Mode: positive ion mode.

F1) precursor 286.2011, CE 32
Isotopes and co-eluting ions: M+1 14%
60.081 566 <C3H10N+>
85.029 7328 <C4H5O2+>
97.101 491 <C7H13+>
125.096 905 <C8H13O+>
144.101 240
227.128 2275 <C12H19O4+ (C3H9N lost)>
286.202 9999 <C15H28NO4+ precursor>
What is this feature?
The ion is C15H28NO4+. Likely class: Fatty Acyls. Retention 7.9 min.

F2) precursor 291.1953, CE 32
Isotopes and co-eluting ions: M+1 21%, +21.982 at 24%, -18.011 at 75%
69.070 1000 <C5H9+>
81.070 826 <C6H9+>
93.070 1052 <C7H9+>
95.086 1529 <C7H11+>
105.069 1218 <C8H9+>
107.086 2885 <C8H11+>
117.071 1301
119.086 1383 <C9H11+>
125.096 888 <C8H13O+>
131.086 1998 <C10H11+>
133.101 1004 <C10H13+>
145.101 1716 <C11H13+>
157.102 866 <C12H13+>
159.117 1846 <C12H15+>
171.117 1442 <C13H15+>
183.117 1005
201.127 1415 <C14H17O+ (C4H10O2 lost)>
202.872 1197
208.883 1460
218.869 5341
219.137 7612 <C14H19O2+ (C4H8O lost)>
219.871 955
220.886 1838
255.173 2093
261.892 959
273.185 5497 <C18H25O2+ (H2O lost)>
277.919 962
291.196 9999 <C18H27O3+ precursor>
What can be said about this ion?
The ion is C18H27O3+. Retention 7.9 min.

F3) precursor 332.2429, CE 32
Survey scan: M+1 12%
60.081 805 <C3H10N+>
85.029 8329 <C4H5O2+>
135.117 470 <C10H15+>
144.103 401 <C7H14NO2+>
153.128 912 <C10H17O+>
255.159 2313 <C14H23O4+ (C3H11NO lost)>
332.243 9999 <C17H34NO5+ precursor>
Best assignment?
Fragments are those of a acylcarnitine. Mass fits CAR 10:0;O, C17H33NO5, as [M+H]+. Retention 8.0 min.

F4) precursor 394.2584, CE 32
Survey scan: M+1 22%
93.070 174 <C7H9+>
138.091 363 <C8H12NO+>
139.100 168
152.107 583 <C9H14NO+>
170.117 417 <C9H16NO2+>
266.178 337
376.248 521 <C22H34NO4+ (H2O lost)>
394.260 9999 <C22H36NO5+ precursor>
Which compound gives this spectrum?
Best ion formula, uncertain: C22H36NO5+. Retention 7.9 min.

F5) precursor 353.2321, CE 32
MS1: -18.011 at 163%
81.070 5346 <C6H9+>
85.065 9999 <C5H9O+>
93.071 6474 <C7H9+>
105.071 3120 <C8H9+>
107.086 2771 <C8H11+>
113.060 9994 <C6H9O2+>
131.086 2568 <C10H11+>
145.102 3015 <C11H13+>
171.119 4668
189.128 2832 <C13H17O+>
207.138 5976 <C13H19O2+>
293.310 2463
299.202 5888
302.798 3354
317.211 9599 <C20H29O3+ (2 H2O lost)>
335.224 5659
Identity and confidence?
The ion is C20H33O5+. Retention 8.1 min.

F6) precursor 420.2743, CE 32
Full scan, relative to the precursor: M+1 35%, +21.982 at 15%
70.065 1446 <C4H8N+>
180.138 795 <C11H18NO+>
198.149 9999 <C11H20NO2+>
420.275 7563 <C24H38NO5+ precursor>
Which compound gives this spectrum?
Best ion formula, uncertain: C24H38NO5+. Retention 7.8 min.

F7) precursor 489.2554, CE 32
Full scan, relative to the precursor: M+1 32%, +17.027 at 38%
70.066 605 <C4H8N+>
84.045 956 <C4H6NO+>
84.081 897 <C5H10N+>
86.097 7909 <C5H12N+>
102.055 875 <C4H8NO2+>
110.071 2820 <C5H8N3+>
120.081 1022 <C8H10N+>
129.104 672
181.061 1701 <C8H9N2O3+>
199.073 1054
217.011 711
217.081 4116 <C8H13N2O5+>
245.077 9999 <C9H13N2O6+>
245.185 3723
305.222 663 <C18H29N2O2+>
358.163 2026
Identity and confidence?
Ion C21H37N4O9+, likely [M+H]+ of C21H36N4O9; structure open. Likely class: Polypeptides. Retention 7.8 min.

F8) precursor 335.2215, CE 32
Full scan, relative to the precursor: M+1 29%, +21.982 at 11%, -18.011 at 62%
81.070 2267 <C6H9+>
85.065 2285 <C5H9O+>
91.055 1368 <C7H7+>
93.070 1194 <C7H9+>
105.070 1760 <C8H9+>
113.059 1169
114.103 1678
117.070 1151 <C9H9+>
119.087 1046
121.065 1121 <C8H9O+>
131.086 2715 <C10H11+>
133.102 2270 <C10H13+>
143.085 2150 <C11H11+>
145.102 2354 <C11H13+>
157.105 1030
159.117 1218 <C12H15+>
171.117 1962 <C13H15+>
183.118 1376 <C14H15+>
201.130 1234
247.170 7348 <C16H23O2+ (C4H8O2 lost)>
259.169 2051 <C17H23O2+ (C3H8O2 lost)>
261.061 1916
261.185 2368 <C17H25O2+ (C3H6O2 lost)>
281.189 1283
299.201 6800 <C20H27O2+ (2 H2O lost)>
302.790 1067
317.212 5974 <C20H29O3+ (H2O lost)>
335.223 9999 <C20H31O4+ precursor>
Annotation?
The ion is C20H31O4+. Retention 7.8 min.

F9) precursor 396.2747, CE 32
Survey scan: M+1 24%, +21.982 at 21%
99.062 126
266.176 406 <C15H24NO3+>
279.963 107
302.809 114
378.263 671 <C22H36NO4+ (H2O lost)>
396.275 9999 <C22H38NO5+ precursor>
Best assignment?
The ion is C22H38NO5+. Retention 8.1 min.

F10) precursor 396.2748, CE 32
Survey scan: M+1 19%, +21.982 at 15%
69.070 78 <C5H9+>
83.086 102 <C6H11+>
93.070 119 <C7H9+>
99.062 106
100.917 76
111.081 106 <C7H11O+>
266.177 273
268.191 242 <C15H26NO3+>
280.191 111 <C16H26NO3+>
336.224 74
337.160 88
378.265 556 <C22H36NO4+ (H2O lost)>
396.275 9999 <C22H38NO5+ precursor>
Annotation?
The ion is C22H38NO5+. Retention 8.0 min.

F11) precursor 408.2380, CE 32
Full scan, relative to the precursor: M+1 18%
69.070 155 <C5H9+>
81.070 503 <C6H9+>
99.081 231 <C6H11O+>
102.053 99
120.081 181 <C8H10N+>
143.085 78 <C11H11+>
151.064 122
152.071 242 <C8H10NO2+>
153.079 87
164.072 141 <C9H10NO2+>
165.078 510 <C9H11NO2+•>
166.086 878 <C9H12NO2+>
178.086 95 <C10H12NO2+>
190.087 120 <C11H12NO2+>
214.123 69
232.136 113
246.150 173 <C15H20NO2+>
274.144 117 <C16H20NO3+>
278.139 248 <C15H20NO4+>
292.154 1835 <C16H22NO4+>
302.792 118
344.226 90
348.178 89
362.233 87 <C21H32NO4+ (CH2O2 lost)>
372.217 129 <C22H30NO4+ (2 H2O lost)>
376.243 139
390.228 992 <C22H32NO5+ (H2O lost)>
408.238 9999 <C22H34NO6+ precursor>
Annotation?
The ion is C22H34NO6+. Retention 7.8 min.

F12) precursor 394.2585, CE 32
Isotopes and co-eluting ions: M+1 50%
81.070 258 <C6H9+>
93.070 161 <C7H9+>
99.080 153 <C6H11O+>
138.091 338 <C8H12NO+>
139.099 192
151.099 420 <C9H13NO+•>
152.107 618 <C9H14NO+>
264.159 165 <C15H22NO3+>
266.173 247
278.174 1127 <C16H24NO3+>
280.189 330
376.247 309 <C22H34NO4+ (H2O lost)>
394.259 9999 <C22H36NO5+ precursor>
What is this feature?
The ion is C22H36NO5+. Retention 7.8 min.

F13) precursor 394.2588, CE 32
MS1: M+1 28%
56.928 79
105.069 115 <C8H9+>
138.092 328 <C8H12NO+>
139.100 120
150.094 87
152.107 881 <C9H14NO+>
192.140 111
264.161 97 <C15H22NO3+>
280.190 128 <C16H26NO3+>
334.198 97
376.248 1813 <C22H34NO4+ (H2O lost)>
394.259 9999 <C22H36NO5+ precursor>
Best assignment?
The ion is C22H36NO5+. Retention 7.8 min.

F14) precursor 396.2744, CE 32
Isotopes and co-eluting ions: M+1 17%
69.070 51
81.070 383 <C6H9+>
99.061 102
99.079 175
138.941 52
152.108 132 <C9H14NO+>
153.114 74
224.073 52
248.164 73 <C15H22NO2+>
257.741 55
266.175 296 <C15H24NO3+>
280.191 1675 <C16H26NO3+>
336.223 73
378.264 674 <C22H36NO4+ (H2O lost)>
396.275 9999 <C22H38NO5+ precursor>
What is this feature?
Best ion formula, uncertain: C22H38NO5+. Retention 7.8 min.

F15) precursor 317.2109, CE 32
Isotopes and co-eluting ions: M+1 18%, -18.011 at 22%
93.071 952 <C7H9+>
105.070 867 <C8H9+>
131.087 1128
143.085 956 <C11H11+>
145.101 1625 <C11H13+>
171.118 1614 <C13H15+>
183.117 839 <C14H15+>
187.108 955
192.876 865
201.128 1022 <C14H17O+>
245.154 931 <C16H21O2+ (C4H8O lost)>
259.170 1449 <C17H23O2+ (C3H6O lost)>
281.190 1246 <C20H25O+ (2 H2O lost)>
299.201 7240 <C20H27O2+ (H2O lost)>
317.211 9999 <C20H29O3+ precursor>
Which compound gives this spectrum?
The ion is C20H29O3+. Retention 7.8 min.

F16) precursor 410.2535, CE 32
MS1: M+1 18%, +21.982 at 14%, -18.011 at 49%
69.070 110 <C5H9+>
81.070 379 <C6H9+>
91.055 94 <C7H7+>
99.081 207 <C6H11O+>
120.081 90 <C8H10N+>
125.097 138 <C8H13O+>
134.097 74
143.084 65
159.117 113 <C12H15+>
166.086 77
205.122 106 <C13H17O2+>
219.137 110
230.153 73
234.149 535 <C14H20NO2+>
248.164 438 <C15H22NO2+>
262.143 113
276.161 178
280.154 504 <C15H22NO4+>
294.170 1633 <C16H24NO4+>
317.209 87
328.224 84
346.239 453 <C21H32NO3+ (CH2O2 + H2O lost)>
364.251 168
374.232 196 <C22H32NO4+ (2 H2O lost)>
378.267 227
392.243 1954 <C22H34NO5+ (H2O lost)>
410.253 9999 <C22H36NO6+ precursor>
Annotation?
The ion is C22H36NO6+. Retention 7.7 min.

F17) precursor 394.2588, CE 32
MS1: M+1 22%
62.060 125 <C2H8NO+>
69.069 80
81.070 646 <C6H9+>
99.081 288 <C6H11O+>
107.073 352 <C7H9N+•>
108.081 146 <C7H10N+>
138.092 361 <C8H12NO+>
139.099 142
150.092 189 <C9H12NO+>
151.099 1218 <C9H13NO+•>
151.125 120
152.107 500 <C9H14NO+>
278.175 2617 <C16H24NO3+>
280.190 88
315.195 155 <C20H27O3+ (C2H9NO2 lost)>
376.248 679 <C22H34NO4+ (H2O lost)>
394.259 9999 <C22H36NO5+ precursor>
What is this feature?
The ion is C22H36NO5+. Retention 7.7 min.

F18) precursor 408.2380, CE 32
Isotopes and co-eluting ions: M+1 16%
81.070 948 <C6H9+>
84.082 91
99.080 342 <C6H11O+>
102.052 118
102.066 91
113.955 103
119.072 97
120.081 307 <C8H10N+>
152.070 261 <C8H10NO2+>
153.078 157
161.983 86
164.070 123 <C9H10NO2+>
165.079 964 <C9H11NO2+•>
166.087 881 <C9H12NO2+>
178.086 116 <C10H12NO2+>
190.085 131
232.135 96
246.150 239
260.127 102
274.144 216 <C16H20NO3+>
278.140 239 <C15H20NO4+>
292.154 2854 <C16H22NO4+>
372.227 106
376.247 187
390.229 980 <C22H32NO5+ (H2O lost)>
408.238 9999 <C22H34NO6+ precursor>
Identity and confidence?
The ion is C22H34NO6+. Retention 7.9 min.

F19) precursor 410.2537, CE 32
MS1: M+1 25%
81.070 1570 <C6H9+>
99.081 753 <C6H11O+>
120.081 217
166.086 311 <C9H12NO2+>
219.137 308 <C14H19O2+>
230.155 196
248.165 1636 <C15H22NO2+>
276.159 560 <C16H22NO3+>
280.156 220
294.170 6406 <C16H24NO4+>
302.793 199
378.137 363
378.264 740
392.240 975
396.145 297
410.254 9999 <C22H36NO6+ precursor>
What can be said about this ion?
The ion is C22H36NO6+. Retention 8.0 min.

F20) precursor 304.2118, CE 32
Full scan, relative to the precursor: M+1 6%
51.941 296
55.055 247
60.081 576 <C3H10N+>
85.028 8114 <C4H5O2+>
100.933 310
103.039 301
125.096 541 <C8H13O+>
144.102 366 <C7H14NO2+>
145.049 1335 <C6H9O4+>
202.872 348
203.880 301
217.019 309
218.868 867
220.883 348
227.128 404 <C12H19O4+ (C3H11NO lost)>
230.052 309
245.139 589 <C12H21O5+ (C3H9N lost)>
276.051 782
304.212 9999 <C15H30NO5+ precursor>
Identity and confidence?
acylcarnitine; CAR 8:0;O; C15H29NO5; [M+H]+. Retention 7.7 min.

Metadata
Sample origin: Homo sapiens
Acquired on: Thermo Q Exactive HF-X Orbitrap
Preparation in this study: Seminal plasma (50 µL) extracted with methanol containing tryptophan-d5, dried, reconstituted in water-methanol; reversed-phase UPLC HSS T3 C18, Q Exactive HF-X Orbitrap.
Material: seminal plasma
Clinical group: normal semen quality
Birth outcome: Not-live birth
This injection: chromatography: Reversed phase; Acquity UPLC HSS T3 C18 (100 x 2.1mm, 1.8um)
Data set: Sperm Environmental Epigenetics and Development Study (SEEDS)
